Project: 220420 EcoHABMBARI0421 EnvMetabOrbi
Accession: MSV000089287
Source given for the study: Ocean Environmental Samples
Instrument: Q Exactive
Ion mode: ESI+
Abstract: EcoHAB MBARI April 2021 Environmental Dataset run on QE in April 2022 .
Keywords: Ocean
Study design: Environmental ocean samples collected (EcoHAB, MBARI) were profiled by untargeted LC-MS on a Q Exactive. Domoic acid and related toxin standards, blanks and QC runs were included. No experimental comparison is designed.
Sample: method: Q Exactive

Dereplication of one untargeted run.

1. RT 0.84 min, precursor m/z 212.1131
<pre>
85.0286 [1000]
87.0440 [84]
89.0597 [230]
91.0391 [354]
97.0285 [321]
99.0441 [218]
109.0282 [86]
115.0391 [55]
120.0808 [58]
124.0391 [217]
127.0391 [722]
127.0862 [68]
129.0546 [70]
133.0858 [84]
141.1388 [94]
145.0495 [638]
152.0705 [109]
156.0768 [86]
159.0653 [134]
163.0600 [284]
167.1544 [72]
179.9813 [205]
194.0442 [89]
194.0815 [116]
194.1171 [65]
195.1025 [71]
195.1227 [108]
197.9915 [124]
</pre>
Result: The ion is C7H18NO6+.
Annotated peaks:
  85.0286 C4H5O2+
  87.0440 C4H7O2+
  89.0597 C4H9O2+
  91.0391 C3H7O3+
  97.0285 C5H5O2+
  99.0441 C5H7O2+
  109.0282 C6H5O2+
  115.0391 C5H7O3+
  127.0391 C6H7O3+
  129.0546 C6H9O3+
  133.0858 C6H13O3+
  145.0495 C6H9O4+
  159.0653 C7H11O4+
  163.0600 C6H11O5+

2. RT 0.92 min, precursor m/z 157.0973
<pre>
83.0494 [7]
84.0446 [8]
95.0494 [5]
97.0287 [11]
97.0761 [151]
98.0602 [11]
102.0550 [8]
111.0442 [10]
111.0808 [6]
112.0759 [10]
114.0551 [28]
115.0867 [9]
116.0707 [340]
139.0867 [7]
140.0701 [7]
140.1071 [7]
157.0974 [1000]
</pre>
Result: The ion is C7H13N2O2+.
Annotated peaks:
  97.0761 C5H9N2+
  114.0551 C5H8NO2+
  116.0707 C5H10NO2+
  157.0974 C7H13N2O2+ (precursor)

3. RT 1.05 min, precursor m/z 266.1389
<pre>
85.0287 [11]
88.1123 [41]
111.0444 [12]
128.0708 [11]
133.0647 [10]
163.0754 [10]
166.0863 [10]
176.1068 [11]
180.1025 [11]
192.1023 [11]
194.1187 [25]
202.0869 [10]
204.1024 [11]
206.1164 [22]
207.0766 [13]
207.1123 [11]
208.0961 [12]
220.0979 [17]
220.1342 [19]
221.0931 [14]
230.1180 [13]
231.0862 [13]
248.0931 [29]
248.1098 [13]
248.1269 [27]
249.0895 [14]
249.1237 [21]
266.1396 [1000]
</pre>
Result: The ion is C14H20NO4+.
Annotated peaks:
  85.0287 C4H5O2+
  88.1123 C5H14N+
  111.0444 C6H7O2+
  128.0708 C6H10NO2+
  133.0647 C9H9O+
  163.0754 C10H11O2+
  166.0863 C9H12NO2+
  176.1068 C11H14NO+
  180.1025 C10H14NO2+
  192.1023 C11H14NO2+
  194.1187 C11H16NO2+
  202.0869 C12H12NO2+
  204.1024 C12H14NO2+
  208.0961 C11H14NO3+
  220.0979 C12H14NO3+
  220.1342 C13H18NO2+
  230.1180 C14H16NO2+
  266.1396 C14H20NO4+ (precursor)

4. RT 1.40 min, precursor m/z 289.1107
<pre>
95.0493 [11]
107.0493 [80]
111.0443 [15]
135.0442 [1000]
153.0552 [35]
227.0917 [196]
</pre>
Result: Ion C13H21O5S+; neutral C13H20O5S, RDBE 4; structure open.
Annotated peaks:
  107.0493 C7H7O+
  135.0442 C8H7O2+
  227.0917 C11H15O5+

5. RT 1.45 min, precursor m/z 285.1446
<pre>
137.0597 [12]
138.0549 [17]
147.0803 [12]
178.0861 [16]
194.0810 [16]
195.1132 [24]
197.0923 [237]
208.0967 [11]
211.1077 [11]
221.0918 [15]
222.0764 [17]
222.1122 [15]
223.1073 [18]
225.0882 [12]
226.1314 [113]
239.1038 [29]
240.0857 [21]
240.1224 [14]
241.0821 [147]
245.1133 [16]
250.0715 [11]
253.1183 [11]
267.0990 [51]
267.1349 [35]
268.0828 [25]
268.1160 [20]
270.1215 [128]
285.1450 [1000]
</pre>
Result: The ion is C13H21N2O5+. Likely class: Carboxylic acids and derivatives.
Annotated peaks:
  137.0597 C8H9O2+
  138.0549 C7H8NO2+
  147.0803 C10H11O+
  178.0861 C10H12NO2+
  194.0810 C10H12NO3+
  195.1132 C10H15N2O2+
  197.0923 C9H13N2O3+
  208.0967 C11H14NO3+
  211.1077 C10H15N2O3+
  221.0918 C11H13N2O3+
  222.0764 C11H12NO4+
  222.1122 C12H16NO3+
  223.1073 C11H15N2O3+
  226.1314 C11H18N2O3+•
  239.1038 C11H15N2O4+
  240.1224 C12H18NO4+
  241.0821 C10H13N2O5+
  245.1133 C10H17N2O5+
  253.1183 C12H17N2O4+
  267.1349 C13H19N2O4+
  270.1215 C12H18N2O5+•
  285.1450 C13H21N2O5+ (precursor)

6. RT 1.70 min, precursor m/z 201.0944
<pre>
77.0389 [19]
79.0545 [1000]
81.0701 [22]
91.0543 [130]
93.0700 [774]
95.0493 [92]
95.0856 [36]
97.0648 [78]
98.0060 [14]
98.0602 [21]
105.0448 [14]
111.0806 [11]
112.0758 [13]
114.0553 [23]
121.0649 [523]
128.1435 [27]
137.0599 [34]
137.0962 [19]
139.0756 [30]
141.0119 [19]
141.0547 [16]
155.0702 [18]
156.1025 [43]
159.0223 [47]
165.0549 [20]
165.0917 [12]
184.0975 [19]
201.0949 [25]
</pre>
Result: The ion is C10H17O2S+.
Annotated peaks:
  79.0545 C6H7+
  91.0543 C7H7+
  93.0700 C7H9+
  95.0493 C6H7O+
  97.0648 C6H9O+
  121.0649 C8H9O+
  201.0949 C10H17O2S+ (precursor)

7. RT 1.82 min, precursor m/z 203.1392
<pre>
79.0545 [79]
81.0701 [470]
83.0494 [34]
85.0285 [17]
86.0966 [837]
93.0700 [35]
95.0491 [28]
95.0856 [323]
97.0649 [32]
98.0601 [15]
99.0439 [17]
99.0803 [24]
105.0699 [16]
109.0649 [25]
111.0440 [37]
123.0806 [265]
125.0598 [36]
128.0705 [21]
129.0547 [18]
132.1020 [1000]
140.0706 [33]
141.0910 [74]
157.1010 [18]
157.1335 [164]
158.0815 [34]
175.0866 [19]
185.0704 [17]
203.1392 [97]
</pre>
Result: Likely formula C9H18N2O3 ([M+H]+, ion C9H19N2O3+). Likely class: Carboxylic acids and derivatives.
Annotated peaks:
  79.0545 C6H7+
  81.0701 C6H9+
  86.0966 C5H12N+
  95.0856 C7H11+
  123.0806 C8H11O+
  132.1020 C6H14NO2+
  141.0910 C8H13O2+
  157.1335 C8H17N2O+
  203.1392 C9H19N2O3+ (precursor)
Candidates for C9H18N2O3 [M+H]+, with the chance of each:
  0.08 Ala-Ile, CCC(C)C(NC(=O)C(C)N)C(=O)O
  0.07 Ala-Leu, CC(C)CC(NC(=O)C(C)N)C(=O)O
  0.85 none of these

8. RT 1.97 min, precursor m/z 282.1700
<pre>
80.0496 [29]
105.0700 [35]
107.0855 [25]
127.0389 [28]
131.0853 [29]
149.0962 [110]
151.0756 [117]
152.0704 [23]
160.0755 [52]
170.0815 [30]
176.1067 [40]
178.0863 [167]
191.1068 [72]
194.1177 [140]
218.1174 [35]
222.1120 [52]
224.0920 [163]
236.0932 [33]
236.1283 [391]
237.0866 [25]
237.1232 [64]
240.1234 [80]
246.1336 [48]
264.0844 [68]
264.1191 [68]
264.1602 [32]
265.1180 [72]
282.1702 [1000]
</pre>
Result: The ion is C15H24NO4+.
Annotated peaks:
  80.0496 C5H6N+
  105.0700 C8H9+
  107.0855 C8H11+
  127.0389 C6H7O3+
  131.0853 C10H11+
  149.0962 C10H13O+
  151.0756 C9H11O2+
  152.0704 C8H10NO2+
  170.0815 C8H12NO3+
  176.1067 C11H14NO+
  178.0863 C10H12NO2+
  191.1068 C12H15O2+
  194.1177 C11H16NO2+
  218.1174 C13H16NO2+
  222.1120 C12H16NO3+
  224.0920 C11H14NO4+
  236.1283 C13H18NO3+
  240.1234 C12H18NO4+
  264.1602 C15H22NO3+
  282.1702 C15H24NO4+ (precursor)

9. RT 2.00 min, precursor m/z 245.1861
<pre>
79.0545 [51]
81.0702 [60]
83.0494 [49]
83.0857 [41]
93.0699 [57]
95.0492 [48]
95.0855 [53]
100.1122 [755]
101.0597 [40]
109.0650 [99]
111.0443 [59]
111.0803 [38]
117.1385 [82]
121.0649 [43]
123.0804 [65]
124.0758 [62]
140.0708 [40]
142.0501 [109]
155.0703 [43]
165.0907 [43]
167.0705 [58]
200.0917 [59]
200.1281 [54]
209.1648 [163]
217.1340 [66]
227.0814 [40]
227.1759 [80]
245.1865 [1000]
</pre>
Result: Likely formula C12H24N2O3 ([M+H]+, ion C12H25N2O3+).
Annotated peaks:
  79.0545 C6H7+
  81.0702 C6H9+
  83.0494 C5H7O+
  83.0857 C6H11+
  93.0699 C7H9+
  95.0492 C6H7O+
  95.0855 C7H11+
  100.1122 C6H14N+
  101.0597 C5H9O2+
  109.0650 C7H9O+
  111.0443 C6H7O2+
  111.0803 C7H11O+
  117.1385 C6H17N2+
  121.0649 C8H9O+
  123.0804 C8H11O+
  124.0758 C7H10NO+
  200.1281 C10H18NO3+
  209.1648 C12H21N2O+
  227.1759 C12H23N2O2+
  245.1865 C12H25N2O3+ (precursor)

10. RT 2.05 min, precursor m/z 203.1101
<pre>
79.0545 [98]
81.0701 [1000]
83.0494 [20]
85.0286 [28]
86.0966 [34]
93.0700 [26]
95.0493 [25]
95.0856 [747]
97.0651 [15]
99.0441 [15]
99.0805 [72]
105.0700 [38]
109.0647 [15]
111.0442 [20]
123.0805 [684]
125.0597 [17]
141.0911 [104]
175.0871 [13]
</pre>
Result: The ion is C10H19O2S+.
Annotated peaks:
  79.0545 C6H7+
  81.0701 C6H9+
  95.0856 C7H11+
  99.0805 C6H11O+
  123.0805 C8H11O+
  141.0911 C8H13O2+

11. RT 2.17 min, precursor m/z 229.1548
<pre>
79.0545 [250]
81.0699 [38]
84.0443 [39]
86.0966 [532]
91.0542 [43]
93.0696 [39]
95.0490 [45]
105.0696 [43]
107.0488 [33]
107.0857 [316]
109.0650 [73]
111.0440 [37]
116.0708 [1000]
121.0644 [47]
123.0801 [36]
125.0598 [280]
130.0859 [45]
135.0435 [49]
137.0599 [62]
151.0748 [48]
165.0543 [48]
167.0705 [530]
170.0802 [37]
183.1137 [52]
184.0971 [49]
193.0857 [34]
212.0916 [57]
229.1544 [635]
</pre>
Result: Likely formula C11H20N2O3 ([M+H]+, ion C11H21N2O3+). Likely class: Carboxylic acids and derivatives.
Annotated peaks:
  79.0545 C6H7+
  86.0966 C5H12N+
  91.0542 C7H7+
  95.0490 C6H7O+
  105.0696 C8H9+
  107.0857 C8H11+
  109.0650 C7H9O+
  116.0708 C5H10NO2+
  121.0644 C8H9O+
  125.0598 C7H9O2+
  130.0859 C6H12NO2+
  137.0599 C8H9O2+
  151.0748 C9H11O2+
  183.1137 C9H15N2O2+
  184.0971 C9H14NO3+
  229.1544 C11H21N2O3+ (precursor)

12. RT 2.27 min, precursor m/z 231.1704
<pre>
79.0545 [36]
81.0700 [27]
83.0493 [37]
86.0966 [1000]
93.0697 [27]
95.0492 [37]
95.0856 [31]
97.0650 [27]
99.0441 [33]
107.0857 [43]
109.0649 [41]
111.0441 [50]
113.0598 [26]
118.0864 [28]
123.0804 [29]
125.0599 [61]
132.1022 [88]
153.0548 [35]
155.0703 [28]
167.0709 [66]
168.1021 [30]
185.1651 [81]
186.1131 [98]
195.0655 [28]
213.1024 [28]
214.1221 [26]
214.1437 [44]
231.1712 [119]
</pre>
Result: Likely formula C11H22N2O3 ([M+H]+, ion C11H23N2O3+).
Annotated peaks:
  86.0966 C5H12N+
  107.0857 C8H11+
  109.0649 C7H9O+
  111.0441 C6H7O2+
  125.0599 C7H9O2+
  132.1022 C6H14NO2+
  185.1651 C10H21N2O+
  186.1131 C9H16NO3+
  214.1437 C11H20NO3+
  231.1712 C11H23N2O3+ (precursor)

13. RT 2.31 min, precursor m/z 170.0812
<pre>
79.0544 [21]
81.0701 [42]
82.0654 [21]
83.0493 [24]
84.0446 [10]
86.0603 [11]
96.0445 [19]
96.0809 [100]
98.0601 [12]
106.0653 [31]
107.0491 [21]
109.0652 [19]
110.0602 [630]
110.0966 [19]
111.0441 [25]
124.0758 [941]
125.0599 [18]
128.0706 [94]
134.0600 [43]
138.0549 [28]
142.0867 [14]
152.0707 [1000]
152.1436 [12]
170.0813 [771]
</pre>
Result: The ion is C8H12NO3+.
Annotated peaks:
  81.0701 C6H9+
  96.0809 C6H10N+
  110.0602 C6H8NO+
  124.0758 C7H10NO+
  128.0706 C6H10NO2+
  134.0600 C8H8NO+
  152.0707 C8H10NO2+
  170.0813 C8H12NO3+ (precursor)

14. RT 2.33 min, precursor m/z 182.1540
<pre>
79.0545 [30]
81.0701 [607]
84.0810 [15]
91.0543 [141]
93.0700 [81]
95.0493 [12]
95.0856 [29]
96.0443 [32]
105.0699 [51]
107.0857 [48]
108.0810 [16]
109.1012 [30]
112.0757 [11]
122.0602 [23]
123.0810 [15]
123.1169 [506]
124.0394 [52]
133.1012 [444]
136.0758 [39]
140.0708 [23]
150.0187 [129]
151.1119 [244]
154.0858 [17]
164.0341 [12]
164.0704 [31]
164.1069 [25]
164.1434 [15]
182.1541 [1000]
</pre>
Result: The ion is C11H20NO+.
Annotated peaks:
  79.0545 C6H7+
  81.0701 C6H9+
  91.0543 C7H7+
  93.0700 C7H9+
  95.0856 C7H11+
  96.0443 C5H6NO+
  105.0699 C8H9+
  107.0857 C8H11+
  109.1012 C8H13+
  123.1169 C9H15+
  133.1012 C10H13+
  151.1119 C10H15O+
  182.1541 C11H20NO+ (precursor)

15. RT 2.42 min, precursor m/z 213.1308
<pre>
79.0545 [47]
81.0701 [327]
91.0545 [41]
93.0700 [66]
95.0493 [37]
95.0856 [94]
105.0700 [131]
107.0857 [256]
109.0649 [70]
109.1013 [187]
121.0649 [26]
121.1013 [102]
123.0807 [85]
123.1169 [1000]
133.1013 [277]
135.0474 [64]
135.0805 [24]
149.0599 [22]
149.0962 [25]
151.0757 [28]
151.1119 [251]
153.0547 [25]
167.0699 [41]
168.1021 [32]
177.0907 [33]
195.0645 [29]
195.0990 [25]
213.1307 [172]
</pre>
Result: The ion is C12H21OS+.
Annotated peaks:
  79.0545 C6H7+
  81.0701 C6H9+
  91.0545 C7H7+
  93.0700 C7H9+
  95.0856 C7H11+
  105.0700 C8H9+
  107.0857 C8H11+
  109.0649 C7H9O+
  109.1013 C8H13+
  121.1013 C9H13+
  123.0807 C8H11O+
  123.1169 C9H15+
  133.1013 C10H13+
  151.1119 C10H15O+
  213.1307 C12H21OS+ (precursor)
Candidates, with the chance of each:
  0.08 S-ethyl (2E)-3,7-dimethylocta-2,6-dienethioate, CCSC(=O)C=C(C)CCC=C(C)C as [M+H]+
  0.03 C[S+](C)C1C(=O)C2(C)CCC1C2(C)C as [M]+ (in silico)
  0.89 none of these

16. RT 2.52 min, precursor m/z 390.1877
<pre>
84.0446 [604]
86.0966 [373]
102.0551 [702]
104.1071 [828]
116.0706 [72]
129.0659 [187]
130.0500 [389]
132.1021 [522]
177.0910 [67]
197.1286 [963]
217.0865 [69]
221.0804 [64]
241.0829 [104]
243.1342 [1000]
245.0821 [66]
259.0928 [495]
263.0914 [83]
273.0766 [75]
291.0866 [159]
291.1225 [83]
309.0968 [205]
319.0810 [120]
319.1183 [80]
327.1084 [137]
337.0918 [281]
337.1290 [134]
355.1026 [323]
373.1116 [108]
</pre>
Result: Likely formula C16H27N3O8 ([M+H]+, ion C16H28N3O8+).
Annotated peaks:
  84.0446 C4H6NO+
  86.0966 C5H12N+
  102.0551 C4H8NO2+
  104.1071 C5H14NO+
  116.0706 C5H10NO2+
  129.0659 C5H9N2O2+
  130.0500 C5H8NO3+
  132.1021 C6H14NO2+
  177.0910 C11H13O2+
  197.1286 C10H17N2O2+
  217.0865 C13H13O3+
  241.0829 C10H13N2O5+
  243.1342 C11H19N2O4+
  245.0821 C14H13O4+
  259.0928 C10H15N2O6+
  263.0914 C14H15O5+

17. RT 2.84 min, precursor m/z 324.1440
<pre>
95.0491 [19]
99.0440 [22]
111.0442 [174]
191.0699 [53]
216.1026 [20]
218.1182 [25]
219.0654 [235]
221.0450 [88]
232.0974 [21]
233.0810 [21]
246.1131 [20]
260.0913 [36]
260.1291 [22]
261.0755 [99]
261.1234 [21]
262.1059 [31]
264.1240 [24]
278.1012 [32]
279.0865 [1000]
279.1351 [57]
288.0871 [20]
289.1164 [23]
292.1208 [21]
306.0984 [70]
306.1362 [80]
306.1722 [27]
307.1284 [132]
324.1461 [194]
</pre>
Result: Tentative composition C16H22NO6+.
Annotated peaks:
  111.0442 C6H7O2+
  191.0699 C11H11O3+
  219.0654 C12H11O4+
  221.0450 C11H9O5+
  261.0755 C14H13O5+
  279.0865 C14H15O6+
  324.1461 C16H22NO6+ (precursor)

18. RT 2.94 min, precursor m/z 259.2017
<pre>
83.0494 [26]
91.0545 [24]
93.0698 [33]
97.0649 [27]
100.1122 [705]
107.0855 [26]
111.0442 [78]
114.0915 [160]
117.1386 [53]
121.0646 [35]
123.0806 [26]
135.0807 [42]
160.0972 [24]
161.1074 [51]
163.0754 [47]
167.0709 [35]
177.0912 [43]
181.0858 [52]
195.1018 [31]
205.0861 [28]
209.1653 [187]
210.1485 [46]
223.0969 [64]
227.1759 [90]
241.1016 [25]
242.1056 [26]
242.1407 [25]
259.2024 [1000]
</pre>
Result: Likely formula C13H26N2O3 ([M+H]+, ion C13H27N2O3+). Likely class: Fatty Acyls.
Annotated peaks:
  93.0698 C7H9+
  100.1122 C6H14N+
  111.0442 C6H7O2+
  114.0915 C6H12NO+
  117.1386 C6H17N2+
  121.0646 C8H9O+
  135.0807 C9H11O+
  161.1074 C10H13N2+
  209.1653 C12H21N2O+
  210.1485 C12H20NO2+
  227.1759 C12H23N2O2+
  259.2024 C13H27N2O3+ (precursor)
Candidates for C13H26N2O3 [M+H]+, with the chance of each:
  0.45 methyl 6-(6-aminohexylamino)-6-oxohexanoate, COC(=O)CCCCC(=O)NCCCCCCN
  0.18 7-(6-aminohexylamino)-7-oxoheptanoic acid, NCCCCCCNC(=O)CCCCCC(=O)O
  0.37 none of these

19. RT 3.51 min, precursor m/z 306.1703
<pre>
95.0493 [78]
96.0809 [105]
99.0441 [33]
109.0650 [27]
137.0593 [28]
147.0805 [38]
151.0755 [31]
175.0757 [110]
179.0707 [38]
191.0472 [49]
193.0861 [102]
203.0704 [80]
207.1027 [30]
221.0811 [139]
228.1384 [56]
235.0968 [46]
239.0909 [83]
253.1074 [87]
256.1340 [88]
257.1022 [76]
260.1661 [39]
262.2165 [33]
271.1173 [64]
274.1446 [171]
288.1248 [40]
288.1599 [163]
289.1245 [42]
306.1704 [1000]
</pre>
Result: Likely formula C17H23NO4 ([M+H]+, ion C17H24NO4+).
Annotated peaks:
  95.0493 C6H7O+
  96.0809 C6H10N+
  99.0441 C5H7O2+
  109.0650 C7H9O+
  137.0593 C8H9O2+
  147.0805 C10H11O+
  151.0755 C9H11O2+
  175.0757 C11H11O2+
  179.0707 C10H11O3+
  193.0861 C11H13O3+
  203.0704 C12H11O3+
  207.1027 C12H15O3+
  221.0811 C12H13O4+
  228.1384 C15H18NO+
  235.0968 C13H15O4+
  256.1340 C16H18NO2+
  274.1446 C16H20NO3+
  288.1599 C17H22NO3+
  306.1704 C17H24NO4+ (precursor)

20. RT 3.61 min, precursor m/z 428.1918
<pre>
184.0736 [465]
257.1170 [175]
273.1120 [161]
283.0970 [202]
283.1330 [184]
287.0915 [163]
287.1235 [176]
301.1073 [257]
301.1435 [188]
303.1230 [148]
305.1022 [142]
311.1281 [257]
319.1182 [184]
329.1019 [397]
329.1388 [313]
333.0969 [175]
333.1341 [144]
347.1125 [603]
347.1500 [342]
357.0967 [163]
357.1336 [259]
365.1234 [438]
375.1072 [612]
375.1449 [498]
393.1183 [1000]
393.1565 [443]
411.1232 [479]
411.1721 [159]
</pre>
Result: No confident match or formula.

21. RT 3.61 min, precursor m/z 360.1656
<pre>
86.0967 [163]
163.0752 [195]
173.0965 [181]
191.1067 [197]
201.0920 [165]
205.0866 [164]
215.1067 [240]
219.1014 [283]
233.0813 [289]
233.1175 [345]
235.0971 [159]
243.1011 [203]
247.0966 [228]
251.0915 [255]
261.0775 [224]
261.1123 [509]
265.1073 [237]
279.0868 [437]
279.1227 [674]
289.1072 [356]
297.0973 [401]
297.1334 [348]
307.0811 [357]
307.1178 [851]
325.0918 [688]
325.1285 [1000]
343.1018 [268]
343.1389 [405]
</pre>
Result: Likely formula C16H22O8 ([M+NH4]+, ion C16H26NO8+).
Annotated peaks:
  163.0752 C10H11O2+
  173.0965 C12H13O+
  191.1067 C12H15O2+
  201.0920 C13H13O2+
  215.1067 C14H15O2+
  219.1014 C13H15O3+
  233.0813 C13H13O4+
  233.1175 C14H17O3+
  235.0971 C13H15O4+
  243.1011 C15H15O3+
  247.0966 C14H15O4+
  251.0915 C13H15O5+
  261.1123 C15H17O4+
  265.1073 C14H17O5+
  279.0868 C14H15O6+
  279.1227 C15H19O5+
  289.1072 C16H17O5+
  297.0973 C14H17O7+
  297.1334 C15H21O6+
  307.1178 C16H19O6+
  325.1285 C16H21O7+
  343.1389 C16H23O8+

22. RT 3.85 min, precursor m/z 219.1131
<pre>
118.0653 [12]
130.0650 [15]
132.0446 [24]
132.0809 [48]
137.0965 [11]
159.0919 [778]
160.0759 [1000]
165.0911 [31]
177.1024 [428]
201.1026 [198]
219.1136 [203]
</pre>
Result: Likely formula C12H14N2O2 ([M+H]+, ion C12H15N2O2+). Likely class: Indoles and derivatives.
Annotated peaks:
  132.0809 C9H10N+
  159.0919 C10H11N2+
  160.0759 C10H10NO+
  177.1024 C10H13N2O+
  201.1026 C12H13N2O+
  219.1136 C12H15N2O2+ (precursor)
Candidates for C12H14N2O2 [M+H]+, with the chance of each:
  0.11 N-Acetylserotonin, CC(=O)NCCc1c[nH]c2ccc(O)cc12
  0.03 3a-acetoxyl-1,2,3,3a,8,8a-hexahydropyrrolo-[2,3-b]indol, CC(=O)OC12CCNC1Nc1ccccc12
  0.86 none of these
